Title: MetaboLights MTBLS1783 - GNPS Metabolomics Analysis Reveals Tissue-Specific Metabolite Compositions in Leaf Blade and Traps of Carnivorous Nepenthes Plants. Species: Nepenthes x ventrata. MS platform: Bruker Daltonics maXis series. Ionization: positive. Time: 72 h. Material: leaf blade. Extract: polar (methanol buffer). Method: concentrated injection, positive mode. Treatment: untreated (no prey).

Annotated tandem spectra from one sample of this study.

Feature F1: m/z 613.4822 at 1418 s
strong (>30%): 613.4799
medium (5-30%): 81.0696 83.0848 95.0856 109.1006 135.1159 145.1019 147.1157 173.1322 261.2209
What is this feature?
Likely formula C39H64O5 ([M+H]+, ion C39H65O5+). Likely class: Glycerolipids.
Assigned peaks: m/z 81.0696 C6H9+; m/z 83.0848 C6H11+; m/z 95.0856 C7H11+; m/z 109.1006 C8H13+; m/z 135.1159 C10H15+; m/z 145.1019 C11H13+; m/z 147.1157 C11H15+; m/z 173.1322 C13H17+; m/z 261.2209 C18H29O+; m/z 613.4799 C39H65O5+ precursor

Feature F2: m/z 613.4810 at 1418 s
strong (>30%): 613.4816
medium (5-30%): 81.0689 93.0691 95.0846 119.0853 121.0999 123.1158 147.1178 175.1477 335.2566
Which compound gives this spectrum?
Ion formula C39H65O5+; adduct and structure open.
Assigned peaks: m/z 81.0689 C6H9+; m/z 93.0691 C7H9+; m/z 95.0846 C7H11+; m/z 119.0853 C9H11+; m/z 121.0999 C9H13+; m/z 123.1158 C9H15+; m/z 175.1477 C13H19+; m/z 335.2566 C21H35O3+; m/z 613.4816 C39H65O5+ precursor

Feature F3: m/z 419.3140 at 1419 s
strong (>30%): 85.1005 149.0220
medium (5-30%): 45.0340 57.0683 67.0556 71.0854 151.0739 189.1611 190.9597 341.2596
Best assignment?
Ion formula C26H43O4+; adduct and structure open.
Assigned peaks: m/z 45.0340 C2H5O+; m/z 71.0854 C5H11+; m/z 85.1005 C6H13+; m/z 149.0220 C8H5O3+
Candidates for C26H42O4 [M+H]+, with the chance of each: Maxacalcitol, C=C1C(=CC=C2CCCC3(C)C2CCC3C(C)OCCC(C)(C)O)CC(O)CC1O 0.10; Diisononyl phthalate, CC(C)CCCCCCOC(=O)c1ccccc1C(=O)OCCCCCCC(C)C 0.08; Octyl decyl phthalate, CCCCCCCCCCOC(=O)c1ccccc1C(=O)OCCCCCCCC 0.04; something else 0.78

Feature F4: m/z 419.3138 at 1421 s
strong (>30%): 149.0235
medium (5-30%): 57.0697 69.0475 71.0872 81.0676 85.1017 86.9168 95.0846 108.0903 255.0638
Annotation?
Ion formula C26H43O4+; adduct and structure open. Likely class: Benzene and substituted derivatives.
Assigned peaks: m/z 57.0697 C4H9+; m/z 85.1017 C6H13+; m/z 95.0846 C7H11+; m/z 149.0235 C8H5O3+
Candidates for C26H42O4 [M+H]+, with the chance of each: Diisononyl phthalate, CC(C)CCCCCCOC(=O)c1ccccc1C(=O)OCCCCCCC(C)C 0.26; Octyl decyl phthalate, CCCCCCCCCCOC(=O)c1ccccc1C(=O)OCCCCCCCC 0.05; Dinonyl phthalate, CCCCCCCCCOC(=O)c1ccccc1C(=O)OCCCCCCCCC 0.03; something else 0.66

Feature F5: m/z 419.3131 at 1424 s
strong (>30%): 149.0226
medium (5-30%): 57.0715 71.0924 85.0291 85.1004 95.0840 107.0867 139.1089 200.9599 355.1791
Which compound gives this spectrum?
Ion formula C26H43O4+; adduct and structure open. Likely class: Benzene and substituted derivatives.
Assigned peaks: m/z 85.0291 C4H5O2+; m/z 85.1004 C6H13+; m/z 149.0226 C8H5O3+
Candidates for C26H42O4 [M+H]+, with the chance of each: Diisononyl phthalate, CC(C)CCCCCCOC(=O)c1ccccc1C(=O)OCCCCCCC(C)C 0.26; Octyl decyl phthalate, CCCCCCCCCCOC(=O)c1ccccc1C(=O)OCCCCCCCC 0.04; something else 0.70

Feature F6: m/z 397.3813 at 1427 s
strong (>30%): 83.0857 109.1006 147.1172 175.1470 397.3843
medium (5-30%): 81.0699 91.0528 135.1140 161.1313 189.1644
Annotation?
Ion formula C29H49+; adduct and structure open.
Assigned peaks: m/z 81.0699 C6H9+; m/z 83.0857 C6H11+; m/z 109.1006 C8H13+; m/z 147.1172 C11H15+; m/z 161.1313 C12H17+; m/z 175.1470 C13H19+; m/z 189.1644 C14H21+; m/z 397.3843 C29H49+ precursor
Candidates for C29H48 [M+H]+, with the chance of each: CC(C)C(C)C=CCC(C)C1CCC2C3CC=C4CCCCC4(C)C3CCC12C 0.11; CCC(CCC(C)C1CCC2C1(C)CCC1C34CCC(C)CC3=CCC214)C(C)C 0.07; C=C(CCC(C)C1CCC2C3CC=C4C(C)CCCC4C3(C)CCC12C)C(C)C 0.05; C=CC(CCC(C)C1CCC2C3CC=C4CCCCC4(C)C3CCC12C)C(C)C 0.05; something else 0.72

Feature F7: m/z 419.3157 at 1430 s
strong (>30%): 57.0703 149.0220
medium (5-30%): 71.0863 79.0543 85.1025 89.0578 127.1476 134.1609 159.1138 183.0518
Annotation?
Ion formula C26H43O4+; adduct and structure open. Likely class: Benzene and substituted derivatives.
Assigned peaks: m/z 57.0703 C4H9+; m/z 71.0863 C5H11+; m/z 79.0543 C6H7+; m/z 127.1476 C9H19+; m/z 149.0220 C8H5O3+
Candidates for C26H42O4 [M+H]+, with the chance of each: Diisononyl phthalate, CC(C)CCCCCCOC(=O)c1ccccc1C(=O)OCCCCCCC(C)C 0.07; Octyl decyl phthalate, CCCCCCCCCCOC(=O)c1ccccc1C(=O)OCCCCCCCC 0.04; Maxacalcitol, C=C1C(=CC=C2CCCC3(C)C2CCC3C(C)OCCC(C)(C)O)CC(O)CC1O 0.03; something else 0.86

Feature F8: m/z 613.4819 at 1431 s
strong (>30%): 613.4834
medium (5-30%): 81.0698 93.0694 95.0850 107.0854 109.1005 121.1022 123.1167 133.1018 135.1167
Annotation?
Ion formula C39H65O5+; adduct and structure open.
Assigned peaks: m/z 81.0698 C6H9+; m/z 93.0694 C7H9+; m/z 95.0850 C7H11+; m/z 107.0854 C8H11+; m/z 109.1005 C8H13+; m/z 123.1167 C9H15+; m/z 133.1018 C10H13+; m/z 135.1167 C10H15+; m/z 613.4834 C39H65O5+ precursor

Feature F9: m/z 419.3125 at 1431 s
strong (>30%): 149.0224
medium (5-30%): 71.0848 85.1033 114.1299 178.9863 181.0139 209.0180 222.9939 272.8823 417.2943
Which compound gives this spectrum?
Likely formula C26H42O4 ([M+H]+, ion C26H43O4+). Likely class: Benzene and substituted derivatives.
Assigned peaks: m/z 71.0848 C5H11+; m/z 149.0224 C8H5O3+
Candidates for C26H42O4 [M+H]+, with the chance of each: Diisononyl phthalate, CC(C)CCCCCCOC(=O)c1ccccc1C(=O)OCCCCCCC(C)C 0.10; Octyl decyl phthalate, CCCCCCCCCCOC(=O)c1ccccc1C(=O)OCCCCCCCC 0.07; 2-octadecoxycarbonylbenzoic acid, CCCCCCCCCCCCCCCCCCOC(=O)c1ccccc1C(=O)O 0.05; Dinonyl phthalate, CCCCCCCCCOC(=O)c1ccccc1C(=O)OCCCCCCCCC 0.04; 1-O-heptyl 2-O-undecyl benzene-1,2-dicarboxylate, CCCCCCCCCCCOC(=O)c1ccccc1C(=O)OCCCCCCC 0.04; something else 0.70

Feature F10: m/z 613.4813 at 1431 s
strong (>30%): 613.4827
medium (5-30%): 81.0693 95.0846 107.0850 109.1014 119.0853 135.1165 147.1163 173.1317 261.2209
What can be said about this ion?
Ion formula C39H65O5+; adduct and structure open. Likely class: Glycerolipids.
Assigned peaks: m/z 81.0693 C6H9+; m/z 95.0846 C7H11+; m/z 107.0850 C8H11+; m/z 109.1014 C8H13+; m/z 119.0853 C9H11+; m/z 135.1165 C10H15+; m/z 147.1163 C11H15+; m/z 173.1317 C13H17+; m/z 261.2209 C18H29O+; m/z 613.4827 C39H65O5+ precursor

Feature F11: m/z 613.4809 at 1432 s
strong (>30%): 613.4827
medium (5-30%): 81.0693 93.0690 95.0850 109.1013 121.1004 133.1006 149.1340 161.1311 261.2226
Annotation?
Ion formula C39H65O5+; adduct and structure open. Likely class: Glycerolipids.
Assigned peaks: m/z 81.0693 C6H9+; m/z 93.0690 C7H9+; m/z 95.0850 C7H11+; m/z 109.1013 C8H13+; m/z 121.1004 C9H13+; m/z 133.1006 C10H13+; m/z 161.1311 C12H17+; m/z 613.4827 C39H65O5+ precursor

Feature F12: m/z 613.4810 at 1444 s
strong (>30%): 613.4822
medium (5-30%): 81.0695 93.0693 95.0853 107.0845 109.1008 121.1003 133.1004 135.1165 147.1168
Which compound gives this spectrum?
Ion formula C39H65O5+; adduct and structure open.
Assigned peaks: m/z 81.0695 C6H9+; m/z 93.0693 C7H9+; m/z 95.0853 C7H11+; m/z 107.0845 C8H11+; m/z 109.1008 C8H13+; m/z 121.1003 C9H13+; m/z 133.1004 C10H13+; m/z 135.1165 C10H15+; m/z 147.1168 C11H15+; m/z 613.4822 C39H65O5+ precursor

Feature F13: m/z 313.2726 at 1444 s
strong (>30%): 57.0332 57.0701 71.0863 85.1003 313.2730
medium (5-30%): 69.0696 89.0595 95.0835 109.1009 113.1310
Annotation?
Ion formula C19H37O3+; adduct and structure open. Likely class: Glycerolipids.
Assigned peaks: m/z 57.0332 C3H5O+; m/z 57.0701 C4H9+; m/z 69.0696 C5H9+; m/z 71.0863 C5H11+; m/z 85.1003 C6H13+; m/z 109.1009 C8H13+; m/z 313.2730 C19H37O3+ precursor

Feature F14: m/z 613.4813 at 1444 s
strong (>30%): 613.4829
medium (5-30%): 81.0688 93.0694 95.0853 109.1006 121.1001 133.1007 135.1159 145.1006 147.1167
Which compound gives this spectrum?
Ion formula C39H65O5+; adduct and structure open. Likely class: Glycerolipids.
Assigned peaks: m/z 81.0688 C6H9+; m/z 93.0694 C7H9+; m/z 95.0853 C7H11+; m/z 109.1006 C8H13+; m/z 121.1001 C9H13+; m/z 133.1007 C10H13+; m/z 135.1159 C10H15+; m/z 145.1006 C11H13+; m/z 147.1167 C11H15+; m/z 613.4829 C39H65O5+ precursor

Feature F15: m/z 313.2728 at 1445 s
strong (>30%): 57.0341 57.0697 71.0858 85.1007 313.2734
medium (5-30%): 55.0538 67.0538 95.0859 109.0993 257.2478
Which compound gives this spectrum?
Ion formula C19H37O3+; adduct and structure open.
Assigned peaks: m/z 55.0538 C4H7+; m/z 57.0341 C3H5O+; m/z 57.0697 C4H9+; m/z 67.0538 C5H7+; m/z 71.0858 C5H11+; m/z 85.1007 C6H13+; m/z 95.0859 C7H11+; m/z 257.2478 C16H33O2+ (loss of C3H4O); m/z 313.2734 C19H37O3+ precursor

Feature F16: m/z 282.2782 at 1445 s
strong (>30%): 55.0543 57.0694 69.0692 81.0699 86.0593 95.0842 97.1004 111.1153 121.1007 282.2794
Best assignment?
Ion formula C18H36NO+; adduct and structure open.
Assigned peaks: m/z 55.0543 C4H7+; m/z 57.0694 C4H9+; m/z 69.0692 C5H9+; m/z 81.0699 C6H9+; m/z 86.0593 C4H8NO+ (loss of C14H28); m/z 97.1004 C7H13+ (loss of C11H23NO); m/z 121.1007 C9H13+ (loss of C9H23NO); m/z 282.2794 C18H36NO+ precursor

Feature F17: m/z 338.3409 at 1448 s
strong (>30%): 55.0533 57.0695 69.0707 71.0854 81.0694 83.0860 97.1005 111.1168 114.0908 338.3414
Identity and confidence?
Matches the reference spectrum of FA 22:1 amide: C22H43NO, ion [M+H]+. The chain is known only by its carbons and double bonds. Belongs to fatty acid amide.
Assigned peaks: m/z 55.0533 C4H7+; m/z 57.0695 C4H9+; m/z 69.0707 C5H9+; m/z 71.0854 C5H11+; m/z 81.0694 C6H9+; m/z 83.0860 C6H11+; m/z 97.1005 C7H13+; m/z 111.1168 C8H15+; m/z 114.0908 C6H12NO+; m/z 338.3414 C22H44NO+ precursor

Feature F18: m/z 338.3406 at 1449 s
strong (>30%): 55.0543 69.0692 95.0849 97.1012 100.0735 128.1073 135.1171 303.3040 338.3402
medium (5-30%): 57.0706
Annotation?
Tentative: FA 22:1 amide (C22H43NO, [M+H]+). Compound class: fatty acid amide.
Assigned peaks: m/z 55.0543 C4H7+; m/z 57.0706 C4H9+; m/z 69.0692 C5H9+; m/z 95.0849 C7H11+; m/z 97.1012 C7H13+; m/z 128.1073 C7H14NO+; m/z 135.1171 C10H15+; m/z 303.3040 C22H39+ (loss of H2O + NH3); m/z 338.3402 C22H44NO+ precursor

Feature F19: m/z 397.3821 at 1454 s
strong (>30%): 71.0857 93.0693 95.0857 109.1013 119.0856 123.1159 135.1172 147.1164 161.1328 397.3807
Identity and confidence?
Ion formula C29H49+; adduct and structure open. Likely class: Steroids and steroid derivatives.
Assigned peaks: m/z 71.0857 C5H11+; m/z 93.0693 C7H9+; m/z 95.0857 C7H11+; m/z 109.1013 C8H13+; m/z 119.0856 C9H11+; m/z 123.1159 C9H15+; m/z 135.1172 C10H15+; m/z 147.1164 C11H15+; m/z 161.1328 C12H17+; m/z 397.3807 C29H49+ precursor
Candidates for C29H52O2 [M+H-2H2O]+, with the chance of each: CCC(CCC(C)C1CCC2C3CCC4CC(O)CCC4(C)C3CC(O)C12C)C(C)C 0.06; Stigmastane-3,6-diol, CCC(CCC(C)C1CCC2C3CC(O)C4CC(O)CCC4(C)C3CCC12C)C(C)C 0.05; something else 0.89

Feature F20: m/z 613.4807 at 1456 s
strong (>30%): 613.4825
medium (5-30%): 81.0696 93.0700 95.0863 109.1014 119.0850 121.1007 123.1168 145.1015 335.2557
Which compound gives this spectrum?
Likely formula C39H64O5 ([M+H]+, ion C39H65O5+). Likely class: Glycerolipids.
Assigned peaks: m/z 81.0696 C6H9+; m/z 93.0700 C7H9+; m/z 95.0863 C7H11+; m/z 109.1014 C8H13+; m/z 119.0850 C9H11+; m/z 121.1007 C9H13+; m/z 123.1168 C9H15+; m/z 145.1015 C11H13+; m/z 335.2557 C21H35O3+; m/z 613.4825 C39H65O5+ precursor

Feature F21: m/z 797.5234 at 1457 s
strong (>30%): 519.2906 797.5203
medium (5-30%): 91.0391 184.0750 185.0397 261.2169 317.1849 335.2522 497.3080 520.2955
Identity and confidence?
No confident match or formula.

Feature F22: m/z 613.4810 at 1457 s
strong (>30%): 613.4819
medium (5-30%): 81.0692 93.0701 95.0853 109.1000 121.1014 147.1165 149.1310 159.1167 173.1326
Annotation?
Likely formula C39H64O5 ([M+H]+, ion C39H65O5+). Likely class: Glycerolipids.
Assigned peaks: m/z 81.0692 C6H9+; m/z 93.0701 C7H9+; m/z 95.0853 C7H11+; m/z 109.1000 C8H13+; m/z 121.1014 C9H13+; m/z 147.1165 C11H15+; m/z 159.1167 C12H15+; m/z 173.1326 C13H17+; m/z 613.4819 C39H65O5+ precursor

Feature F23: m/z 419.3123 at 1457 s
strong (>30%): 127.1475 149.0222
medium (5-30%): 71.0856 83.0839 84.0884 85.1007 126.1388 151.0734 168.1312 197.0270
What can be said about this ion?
Ion formula C26H43O4+; adduct and structure open.
Assigned peaks: m/z 71.0856 C5H11+; m/z 85.1007 C6H13+; m/z 127.1475 C9H19+; m/z 149.0222 C8H5O3+
Candidates for C26H42O4 [M+H]+, with the chance of each: Diisononyl phthalate, CC(C)CCCCCCOC(=O)c1ccccc1C(=O)OCCCCCCC(C)C 0.26; Octyl decyl phthalate, CCCCCCCCCCOC(=O)c1ccccc1C(=O)OCCCCCCCC 0.04; something else 0.70

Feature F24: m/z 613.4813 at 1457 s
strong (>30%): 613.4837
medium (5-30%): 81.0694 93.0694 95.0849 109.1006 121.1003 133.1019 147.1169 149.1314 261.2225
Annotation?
Likely formula C39H64O5 ([M+H]+, ion C39H65O5+). Likely class: Glycerolipids.
Assigned peaks: m/z 81.0694 C6H9+; m/z 93.0694 C7H9+; m/z 95.0849 C7H11+; m/z 109.1006 C8H13+; m/z 121.1003 C9H13+; m/z 133.1019 C10H13+; m/z 147.1169 C11H15+; m/z 149.1314 C11H17+; m/z 613.4837 C39H65O5+ precursor

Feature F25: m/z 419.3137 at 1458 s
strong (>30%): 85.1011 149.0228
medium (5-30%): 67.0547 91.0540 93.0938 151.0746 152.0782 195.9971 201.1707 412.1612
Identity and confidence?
Ion formula C26H43O4+; adduct and structure open. Likely class: Benzene and substituted derivatives.
Assigned peaks: m/z 67.0547 C5H7+; m/z 85.1011 C6H13+; m/z 91.0540 C7H7+; m/z 149.0228 C8H5O3+; m/z 151.0746 C9H11O2+
Candidates for C26H42O4 [M+H]+, with the chance of each: Maxacalcitol, C=C1C(=CC=C2CCCC3(C)C2CCC3C(C)OCCC(C)(C)O)CC(O)CC1O 0.07; Diisononyl phthalate, CC(C)CCCCCCOC(=O)c1ccccc1C(=O)OCCCCCCC(C)C 0.05; bis(2-methyloctan-2-yl) benzene-1,2-dicarboxylate, CCCCCCC(C)(C)OC(=O)c1ccccc1C(=O)OC(C)(C)CCCCCC 0.04; bis(4,5-dimethylheptyl) benzene-1,2-dicarboxylate, CCC(C)C(C)CCCOC(=O)c1ccccc1C(=O)OCCCC(C)C(C)CC 0.04; something else 0.80

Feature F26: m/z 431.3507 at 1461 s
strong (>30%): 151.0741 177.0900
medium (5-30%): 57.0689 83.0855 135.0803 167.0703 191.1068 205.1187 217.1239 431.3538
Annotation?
Best ion formula, uncertain: C28H47O3+.
Assigned peaks: m/z 57.0689 C4H9+; m/z 83.0855 C6H11+; m/z 135.0803 C9H11O+; m/z 151.0741 C9H11O2+; m/z 167.0703 C9H11O3+; m/z 177.0900 C11H13O2+; m/z 191.1068 C12H15O2+; m/z 431.3538 C28H47O3+ precursor

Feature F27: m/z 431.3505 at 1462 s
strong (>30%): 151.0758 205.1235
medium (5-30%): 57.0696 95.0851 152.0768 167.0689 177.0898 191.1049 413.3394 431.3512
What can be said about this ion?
Ion formula C28H47O3+; adduct and structure open. Likely class: Prenol lipids.
Assigned peaks: m/z 57.0696 C4H9+; m/z 95.0851 C7H11+; m/z 151.0758 C9H11O2+; m/z 167.0689 C9H11O3+; m/z 177.0898 C11H13O2+; m/z 413.3394 C28H45O2+ (loss of H2O); m/z 431.3512 C28H47O3+ precursor

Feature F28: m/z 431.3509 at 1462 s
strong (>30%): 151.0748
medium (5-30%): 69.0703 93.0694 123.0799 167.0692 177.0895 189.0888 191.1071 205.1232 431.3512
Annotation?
Ion formula C28H47O3+; adduct and structure open. Likely class: Prenol lipids.
Assigned peaks: m/z 69.0703 C5H9+; m/z 93.0694 C7H9+; m/z 123.0799 C8H11O+; m/z 151.0748 C9H11O2+; m/z 167.0692 C9H11O3+; m/z 177.0895 C11H13O2+; m/z 191.1071 C12H15O2+; m/z 431.3512 C28H47O3+ precursor

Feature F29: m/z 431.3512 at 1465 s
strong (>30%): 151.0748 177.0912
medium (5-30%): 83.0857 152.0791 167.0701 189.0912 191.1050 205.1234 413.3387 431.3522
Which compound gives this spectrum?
Ion formula C28H47O3+; adduct and structure open. Likely class: Prenol lipids.
Assigned peaks: m/z 83.0857 C6H11+; m/z 151.0748 C9H11O2+; m/z 167.0701 C9H11O3+; m/z 177.0912 C11H13O2+; m/z 189.0912 C12H13O2+; m/z 413.3387 C28H45O2+ (loss of H2O); m/z 431.3522 C28H47O3+ precursor

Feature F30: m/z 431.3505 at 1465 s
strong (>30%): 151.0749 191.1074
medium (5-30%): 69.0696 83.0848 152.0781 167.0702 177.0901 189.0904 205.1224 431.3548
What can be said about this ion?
Ion formula C28H47O3+; adduct and structure open. Likely class: Prenol lipids.
Assigned peaks: m/z 69.0696 C5H9+; m/z 83.0848 C6H11+; m/z 151.0749 C9H11O2+; m/z 167.0702 C9H11O3+; m/z 177.0901 C11H13O2+; m/z 189.0904 C12H13O2+; m/z 191.1074 C12H15O2+; m/z 205.1224 C13H17O2+; m/z 431.3548 C28H47O3+ precursor

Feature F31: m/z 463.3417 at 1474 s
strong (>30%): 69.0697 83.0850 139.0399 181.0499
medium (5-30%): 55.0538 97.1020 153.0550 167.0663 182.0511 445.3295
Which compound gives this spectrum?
Ion formula C28H47O5+; adduct and structure open.
Assigned peaks: m/z 55.0538 C4H7+; m/z 69.0697 C5H9+; m/z 83.0850 C6H11+; m/z 153.0550 C8H9O3+; m/z 181.0499 C9H9O4+; m/z 445.3295 C28H45O4+ (loss of H2O)

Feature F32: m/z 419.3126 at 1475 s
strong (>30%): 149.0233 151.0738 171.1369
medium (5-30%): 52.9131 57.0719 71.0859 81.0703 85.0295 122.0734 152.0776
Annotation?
Ion formula C26H43O4+; adduct and structure open. Likely class: Benzene and substituted derivatives.
Assigned peaks: m/z 71.0859 C5H11+; m/z 81.0703 C6H9+; m/z 149.0233 C8H5O3+; m/z 171.1369 C10H19O2+
Candidates for C26H42O4 [M+H]+, with the chance of each: Diisononyl phthalate, CC(C)CCCCCCOC(=O)c1ccccc1C(=O)OCCCCCCC(C)C 0.26; bis(4,5,5-trimethylhexyl) benzene-1,2-dicarboxylate, CC(CCCOC(=O)c1ccccc1C(=O)OCCCC(C)C(C)(C)C)C(C)(C)C 0.10; bis(4,5-dimethylheptyl) benzene-1,2-dicarboxylate, CCC(C)C(C)CCCOC(=O)c1ccccc1C(=O)OCCCC(C)C(C)CC 0.07; bis(5-ethylheptyl) benzene-1,2-dicarboxylate, CCC(CC)CCCCOC(=O)c1ccccc1C(=O)OCCCCC(CC)CC 0.04; Octyl decyl phthalate, CCCCCCCCCCOC(=O)c1ccccc1C(=O)OCCCCCCCC 0.04; something else 0.49

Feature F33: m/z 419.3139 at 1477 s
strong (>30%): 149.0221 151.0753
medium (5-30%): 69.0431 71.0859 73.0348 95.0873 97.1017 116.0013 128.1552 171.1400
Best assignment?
Ion formula C26H43O4+; adduct and structure open. Likely class: Benzene and substituted derivatives.
Assigned peaks: m/z 71.0859 C5H11+; m/z 97.1017 C7H13+; m/z 149.0221 C8H5O3+; m/z 151.0753 C9H11O2+
Candidates for C26H42O4 [M+H]+, with the chance of each: Diisononyl phthalate, CC(C)CCCCCCOC(=O)c1ccccc1C(=O)OCCCCCCC(C)C 0.26; bis(4,5-dimethylheptyl) benzene-1,2-dicarboxylate, CCC(C)C(C)CCCOC(=O)c1ccccc1C(=O)OCCCC(C)C(C)CC 0.06; Octyl decyl phthalate, CCCCCCCCCCOC(=O)c1ccccc1C(=O)OCCCCCCCC 0.03; something else 0.65

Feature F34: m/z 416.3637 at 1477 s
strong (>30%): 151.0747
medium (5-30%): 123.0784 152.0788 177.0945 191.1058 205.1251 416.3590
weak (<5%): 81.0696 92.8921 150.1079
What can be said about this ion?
Unknown.

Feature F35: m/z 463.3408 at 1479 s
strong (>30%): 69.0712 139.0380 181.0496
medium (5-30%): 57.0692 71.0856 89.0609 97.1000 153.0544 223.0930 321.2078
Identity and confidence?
Ion formula C28H47O5+; adduct and structure open.
Assigned peaks: m/z 57.0692 C4H9+; m/z 71.0856 C5H11+; m/z 97.1000 C7H13+; m/z 139.0380 C7H7O3+; m/z 153.0544 C8H9O3+; m/z 181.0496 C9H9O4+

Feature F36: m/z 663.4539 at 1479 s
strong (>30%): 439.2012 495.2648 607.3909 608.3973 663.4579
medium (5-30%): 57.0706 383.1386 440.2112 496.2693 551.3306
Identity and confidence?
C42H63O4P, [M+H]+: Tris(2,4-di-tert-butylphenyl)phosphate or an isomer (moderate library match). CC(C)(C)c1ccc(OP(=O)(Oc2ccc(C(C)(C)C)cc2C(C)(C)C)Oc2ccc(C(C)(C)C)cc2C(C)(C)C)c(C(C)(C)C)c1. Compound class: Organic acids and derivatives / Organic phosphoric acids and derivatives.
Assigned peaks: m/z 383.1386 C22H24O4P+; m/z 439.2012 C26H32O4P+; m/z 440.2112 C26H33O4P+•; m/z 495.2648 C30H40O4P+ (loss of C12H24); m/z 551.3306 C34H48O4P+ (loss of C8H16); m/z 607.3909 C38H56O4P+ (loss of C4H8); m/z 608.3973 C38H57O4P+•; m/z 663.4579 C42H64O4P+ precursor

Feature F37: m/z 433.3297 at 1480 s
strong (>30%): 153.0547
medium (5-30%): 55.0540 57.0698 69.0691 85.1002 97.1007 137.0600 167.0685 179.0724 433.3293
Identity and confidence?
Ion formula C27H45O4+; adduct and structure open.
Assigned peaks: m/z 55.0540 C4H7+; m/z 57.0698 C4H9+; m/z 69.0691 C5H9+; m/z 85.1002 C6H13+; m/z 97.1007 C7H13+; m/z 137.0600 C8H9O2+; m/z 153.0547 C8H9O3+; m/z 433.3293 C27H45O4+ precursor

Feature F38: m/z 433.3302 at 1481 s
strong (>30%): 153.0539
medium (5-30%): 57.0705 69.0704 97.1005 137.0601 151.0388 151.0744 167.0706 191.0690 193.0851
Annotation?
Ion formula C27H45O4+; adduct and structure open.
Assigned peaks: m/z 57.0705 C4H9+; m/z 69.0704 C5H9+; m/z 97.1005 C7H13+; m/z 137.0601 C8H9O2+; m/z 151.0388 C8H7O3+; m/z 151.0744 C9H11O2+; m/z 153.0539 C8H9O3+; m/z 167.0706 C9H11O3+; m/z 191.0690 C11H11O3+; m/z 193.0851 C11H13O3+
